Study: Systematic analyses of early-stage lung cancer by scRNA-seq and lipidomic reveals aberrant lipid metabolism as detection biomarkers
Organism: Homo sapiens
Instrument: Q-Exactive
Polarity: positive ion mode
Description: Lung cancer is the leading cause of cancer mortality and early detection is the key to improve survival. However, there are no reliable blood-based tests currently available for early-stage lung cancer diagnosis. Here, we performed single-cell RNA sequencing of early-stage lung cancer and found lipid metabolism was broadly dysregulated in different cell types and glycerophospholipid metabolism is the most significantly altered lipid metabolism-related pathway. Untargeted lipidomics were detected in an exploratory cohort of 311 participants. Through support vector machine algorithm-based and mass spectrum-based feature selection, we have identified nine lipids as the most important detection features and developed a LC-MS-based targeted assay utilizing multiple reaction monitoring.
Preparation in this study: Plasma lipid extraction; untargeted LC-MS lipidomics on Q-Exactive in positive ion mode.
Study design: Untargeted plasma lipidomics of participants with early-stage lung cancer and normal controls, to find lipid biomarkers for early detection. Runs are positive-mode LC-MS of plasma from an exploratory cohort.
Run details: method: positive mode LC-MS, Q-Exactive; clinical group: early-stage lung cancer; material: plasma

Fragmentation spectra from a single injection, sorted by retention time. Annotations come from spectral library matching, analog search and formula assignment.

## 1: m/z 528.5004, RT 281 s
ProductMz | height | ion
57.071 | 0.73 | C4H9+
71.086 | 1.00 | C5H11+
85.102 | 0.62 | C6H13+
101.060 | 0.36 | C5H9O2+
111.045 | 0.34 | C6H7O2+
129.055 | 0.52 | C6H9O3+
147.065 | 0.34 | C6H11O4+
311.259 | 0.51 | 
329.269 | 0.24 | C19H37O4+
511.474 | 0.30 | C32H63O4+
Interpretation: Likely formula C32H62O4 ([M+NH4]+, ion C32H66NO4+). Likely class: Fatty Acyls. (p = 0.99).
Structure candidates for C32H62O4 [M+NH4]+, most likely first: 0.23 bis(11-methyldodecyl) hexanedioate, CC(C)CCCCCCCCCCOC(=O)CCCCC(=O)OCCCCCCCCCCC(C)C | 0.06 ditridecyl hexanedioate, CCCCCCCCCCCCCOC(=O)CCCCC(=O)OCCCCCCCCCCCCC | 0.05 bis(3-butylnonyl) hexanedioate, CCCCCCC(CCCC)CCOC(=O)CCCCC(=O)OCCC(CCCC)CCCCCC | 0.66 not listed

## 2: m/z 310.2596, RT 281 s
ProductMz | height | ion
57.071 | 0.08 | C4H9+
59.050 | 0.31 | C3H7O+
87.045 | 0.12 | C4H7O2+
91.928 | 0.06 | 
91.935 | 0.06 | 
101.097 | 0.06 | C6H13O+
103.076 | 1.00 | C5H11O2+
131.107 | 0.15 | C7H15O2+
209.118 | 0.07 | 
237.113 | 0.03 | 
Interpretation: Likely formula C15H32O5 ([M+NH4]+, ion C15H36NO5+). Likely class: Organooxygen compounds. (p = 0.96).
Structure candidates for C15H32O5 [M+NH4]+, most likely first: 0.19 CCCCOCCOCCOCOCCOCCCC (in silico) | 0.81 not listed

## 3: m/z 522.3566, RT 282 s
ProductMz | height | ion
59.061 | 0.15 | 
60.082 | 0.08 | C3H10N+
86.097 | 0.27 | C5H12N+
91.932 | 0.04 | 
104.108 | 0.72 | C5H14NO+
125.000 | 0.13 | C2H6O4P+
184.074 | 1.00 | C5H15NO4P+
185.077 | 0.04 | 
504.346 | 0.07 | C26H51NO6P+
522.356 | 0.39 | C26H53NO7P+ (precursor)
Interpretation: Level 3: LPC 18:1 | C26H52NO7P | [M+H]+. Double-bond position and branching are not determined.

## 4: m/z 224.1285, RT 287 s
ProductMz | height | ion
58.066 | 0.11 | C3H8N+
60.082 | 0.09 | C3H10N+
79.055 | 0.11 | C6H7+
91.055 | 0.09 | C7H7+
91.931 | 0.07 | 
93.071 | 0.51 | C7H9+
121.065 | 0.22 | C8H9O+
149.024 | 0.08 | 
165.055 | 0.46 | C9H9O3+
224.128 | 1.00 | C12H18NO3+ (precursor)
Interpretation: The ion is C12H18NO3+. (p = 1.00).
Structure candidates for C12H18NO3 [M]+, most likely first: 0.10 tyrosine betaine, C[N+](C)(C)C(Cc1ccc(O)cc1)C(=O)O | 0.05 C[N+](C)(C)CC(OC(=O)O)c1ccccc1 (in silico) | 0.85 not listed

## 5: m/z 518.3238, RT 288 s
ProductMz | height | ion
59.061 | 0.23 | 
81.071 | 0.05 | 
86.097 | 0.22 | C5H12N+
88.113 | 0.31 | 
104.108 | 1.00 | C5H14NO+
146.982 | 0.26 | C2H5NaO4P+
313.274 | 0.07 | C19H37O3+
459.249 | 0.69 | C21H41NaO7P+
460.255 | 0.15 | 
518.323 | 0.70 | C24H50NNaO7P+ (precursor)
Interpretation: [M+Na]+ of C24H50NO7P. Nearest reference: LPC 16:0; the fit is partial. Branching and the place of the chain on the backbone are not determined. Compound class: lysophosphatidylcholine.

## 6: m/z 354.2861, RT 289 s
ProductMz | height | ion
59.050 | 0.21 | C3H7O+
87.045 | 0.11 | C4H7O2+
89.060 | 0.03 | 
101.097 | 0.04 | 
103.076 | 1.00 | C5H11O2+
104.079 | 0.03 | 
119.071 | 0.04 | 
163.133 | 0.03 | 
175.133 | 0.06 | C9H19O3+
354.285 | 0.02 | C17H40NO6+ (precursor)
Interpretation: Likely formula C17H36O6 ([M+NH4]+, ion C17H40NO6+). Likely class: Organooxygen compounds. (p = 0.95).
Structure candidates for C17H36O6 [M+NH4]+, most likely first: 0.42 CCCCOCCOCCOCOCCOCCOCCCC | 0.58 not listed

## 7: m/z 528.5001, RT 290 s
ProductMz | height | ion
57.071 | 0.79 | C4H9+
59.061 | 0.22 | 
71.086 | 1.00 | C5H11+
85.102 | 0.68 | C6H13+
101.060 | 0.42 | C5H9O2+
111.045 | 0.28 | C6H7O2+
129.055 | 0.38 | C6H9O3+
147.066 | 0.37 | C6H11O4+
311.259 | 0.54 | 
511.471 | 0.21 | C32H63O4+
Interpretation: Likely formula C32H62O4 ([M+NH4]+, ion C32H66NO4+). Likely class: Fatty Acyls. (p = 0.99).
Structure candidates for C32H62O4 [M+NH4]+, most likely first: 0.23 bis(11-methyldodecyl) hexanedioate, CC(C)CCCCCCCCCCOC(=O)CCCCC(=O)OCCCCCCCCCCC(C)C | 0.06 ditridecyl hexanedioate, CCCCCCCCCCCCCOC(=O)CCCCC(=O)OCCCCCCCCCCCCC | 0.05 bis(3-butylnonyl) hexanedioate, CCCCCCC(CCCC)CCOC(=O)CCCCC(=O)OCCC(CCCC)CCCCCC | 0.66 not listed

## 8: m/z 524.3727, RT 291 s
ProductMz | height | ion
59.061 | 0.01 | 
60.082 | 0.04 | 
86.097 | 0.16 | C5H12N+
104.108 | 0.03 | 
125.000 | 0.09 | C2H6O4P+
184.074 | 1.00 | C5H15NO4P+
185.077 | 0.03 | 
506.360 | 0.01 | 
524.372 | 0.10 | C26H55NO7P+ (precursor)
Interpretation: Fragments are those of a lysophosphatidylcholine. Mass fits LPC 18:0, C26H54NO7P, as [M+H]+.

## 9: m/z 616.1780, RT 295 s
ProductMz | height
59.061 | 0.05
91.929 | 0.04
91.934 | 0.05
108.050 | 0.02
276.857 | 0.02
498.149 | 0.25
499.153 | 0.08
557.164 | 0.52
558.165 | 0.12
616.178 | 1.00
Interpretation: No annotation.

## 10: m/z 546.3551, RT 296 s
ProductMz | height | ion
71.086 | 0.17 | C5H11+
86.097 | 0.38 | C5H12N+
104.108 | 0.68 | C5H14NO+
146.982 | 0.65 | C2H5NaO4P+
184.074 | 0.19 | 
272.258 | 0.42 | 
284.295 | 0.36 | 
341.306 | 0.29 | C21H41O3+
487.280 | 0.60 | C23H45NaO7P+
546.353 | 1.00 | C26H54NNaO7P+ (precursor)
Interpretation: [M+Na]+ of C26H54NO7P. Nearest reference: LPC 18:0; the fit is partial. The spectrum gives chain length, not branching or attachment site. Class: lysophosphatidylcholine.

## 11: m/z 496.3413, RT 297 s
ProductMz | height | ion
57.071 | 0.07 | C4H9+
60.082 | 0.09 | C3H10N+
71.086 | 0.07 | C5H11+
85.102 | 0.05 | C6H13+
86.097 | 0.26 | C5H12N+
104.108 | 0.83 | C5H14NO+
125.000 | 0.12 | C2H6O4P+
184.074 | 1.00 | C5H15NO4P+
478.330 | 0.06 | C24H49NO6P+
496.340 | 0.46 | C24H51NO7P+ (precursor)
Interpretation: Lipid: LPC 16:0 (C24H50NO7P, [M+H]+).

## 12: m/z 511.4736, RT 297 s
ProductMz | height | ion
57.071 | 0.76 | C4H9+
71.086 | 1.00 | C5H11+
85.102 | 0.65 | C6H13+
101.060 | 0.38 | C5H9O2+
104.108 | 0.17 | 
111.045 | 0.31 | C6H7O2+
129.055 | 0.42 | C6H9O3+
147.065 | 0.33 | C6H11O4+
184.074 | 0.18 | 
311.259 | 0.21 | C19H35O3+
Interpretation: The ion is C32H63O4+. Likely class: Fatty Acyls. (p = 0.99)

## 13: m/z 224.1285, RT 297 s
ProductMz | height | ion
58.066 | 0.12 | C3H8N+
60.082 | 0.08 | C3H10N+
79.055 | 0.14 | C6H7+
91.055 | 0.08 | C7H7+
91.931 | 0.08 | 
93.071 | 0.52 | C7H9+
121.065 | 0.22 | C8H9O+
149.024 | 0.08 | 
165.055 | 0.49 | C9H9O3+
224.128 | 1.00 | C12H18NO3+ (precursor)
Interpretation: The ion is C12H18NO3+. (p = 1.00).
Structure candidates for C12H18NO3 [M]+, most likely first: 0.10 tyrosine betaine, C[N+](C)(C)C(Cc1ccc(O)cc1)C(=O)O | 0.05 C[N+](C)(C)CC(OC(=O)O)c1ccccc1 (in silico) | 0.85 not listed

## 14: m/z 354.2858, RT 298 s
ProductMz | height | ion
59.050 | 0.21 | C3H7O+
87.045 | 0.11 | C4H7O2+
89.060 | 0.02 | 
101.097 | 0.03 | 
103.076 | 1.00 | C5H11O2+
104.079 | 0.03 | 
119.071 | 0.03 | 
163.133 | 0.03 | 
175.133 | 0.07 | C9H19O3+
354.285 | 0.02 | C17H40NO6+ (precursor)
Interpretation: Likely formula C17H36O6 ([M+NH4]+, ion C17H40NO6+). Likely class: Organooxygen compounds. (p = 0.95).
Structure candidates for C17H36O6 [M+NH4]+, most likely first: 0.42 CCCCOCCOCCOCOCCOCCOCCCC | 0.58 not listed

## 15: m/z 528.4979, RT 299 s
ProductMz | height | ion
57.071 | 0.95 | C4H9+
59.061 | 0.30 | 
71.086 | 1.00 | C5H11+
85.102 | 0.76 | C6H13+
101.060 | 0.48 | C5H9O2+
111.045 | 0.41 | C6H7O2+
129.055 | 0.50 | C6H9O3+
147.065 | 0.48 | C6H11O4+
311.259 | 0.51 | 
511.476 | 0.31 | C32H63O4+
Interpretation: Likely formula C32H62O4 ([M+NH4]+, ion C32H66NO4+). Likely class: Fatty Acyls. (p = 0.99).
Structure candidates for C32H62O4 [M+NH4]+, most likely first: 0.23 bis(11-methyldodecyl) hexanedioate, CC(C)CCCCCCCCCCOC(=O)CCCCC(=O)OCCCCCCCCCCC(C)C | 0.06 ditridecyl hexanedioate, CCCCCCCCCCCCCOC(=O)CCCCC(=O)OCCCCCCCCCCCCC | 0.05 bis(3-butylnonyl) hexanedioate, CCCCCCC(CCCC)CCOC(=O)CCCCC(=O)OCCC(CCCC)CCCCCC | 0.66 not listed

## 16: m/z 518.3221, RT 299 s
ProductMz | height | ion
57.071 | 0.08 | C4H9+
59.061 | 0.32 | 
71.086 | 0.06 | C5H11+
86.097 | 0.20 | C5H12N+
91.933 | 0.27 | 
104.108 | 1.00 | C5H14NO+
146.982 | 0.34 | C2H5NaO4P+
313.274 | 0.08 | C19H37O3+
459.249 | 0.67 | C21H41NaO7P+
518.319 | 0.54 | C24H50NNaO7P+ (precursor)
Interpretation: Tentative: LPC 16:0 (C24H50NO7P, [M+Na]+). Branching and the place of the chain on the backbone are not determined. Compound class: lysophosphatidylcholine.

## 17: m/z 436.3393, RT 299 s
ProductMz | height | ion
57.071 | 0.10 | C4H9+
59.061 | 0.49 | 
71.086 | 0.13 | C5H11+
73.029 | 0.13 | C3H5O2+
89.061 | 0.12 | 
91.931 | 0.11 | 
149.024 | 1.00 | C8H5O3+
167.035 | 0.12 | C8H7O4+
215.025 | 0.08 | 
391.341 | 0.10 | 
Interpretation: The ion is C26H46NO4+. Likely class: Benzene and substituted derivatives. (p = 0.98)

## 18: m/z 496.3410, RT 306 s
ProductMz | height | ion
57.071 | 0.07 | C4H9+
60.082 | 0.07 | C3H10N+
71.086 | 0.09 | C5H11+
85.102 | 0.07 | C6H13+
86.097 | 0.26 | C5H12N+
104.108 | 0.76 | C5H14NO+
125.000 | 0.12 | C2H6O4P+
184.074 | 1.00 | C5H15NO4P+
478.331 | 0.06 | C24H49NO6P+
496.340 | 0.47 | C24H51NO7P+ (precursor)
Interpretation: Fragments are those of a lysophosphatidylcholine. Mass fits LPC 16:0, C24H50NO7P, as [M+H]+.

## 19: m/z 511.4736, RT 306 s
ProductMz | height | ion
57.071 | 0.87 | C4H9+
71.086 | 1.00 | C5H11+
85.102 | 0.74 | C6H13+
99.118 | 0.16 | C7H15+
101.060 | 0.42 | C5H9O2+
111.044 | 0.41 | C6H7O2+
129.055 | 0.47 | C6H9O3+
147.065 | 0.37 | C6H11O4+
184.073 | 0.19 | 
311.258 | 0.32 | C19H35O3+
Interpretation: The ion is C32H63O4+. Likely class: Fatty Acyls. (p = 0.99)

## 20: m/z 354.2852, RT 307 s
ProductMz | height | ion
59.050 | 0.22 | C3H7O+
87.045 | 0.11 | C4H7O2+
89.060 | 0.02 | 
101.097 | 0.03 | 
103.076 | 1.00 | C5H11O2+
104.079 | 0.02 | 
119.071 | 0.03 | 
163.133 | 0.03 | 
175.133 | 0.06 | C9H19O3+
354.286 | 0.02 | C17H40NO6+ (precursor)
Interpretation: Likely formula C17H36O6 ([M+NH4]+, ion C17H40NO6+). Likely class: Organooxygen compounds. (p = 0.95).
Structure candidates for C17H36O6 [M+NH4]+, most likely first: 0.42 CCCCOCCOCCOCOCCOCCOCCCC | 0.58 not listed
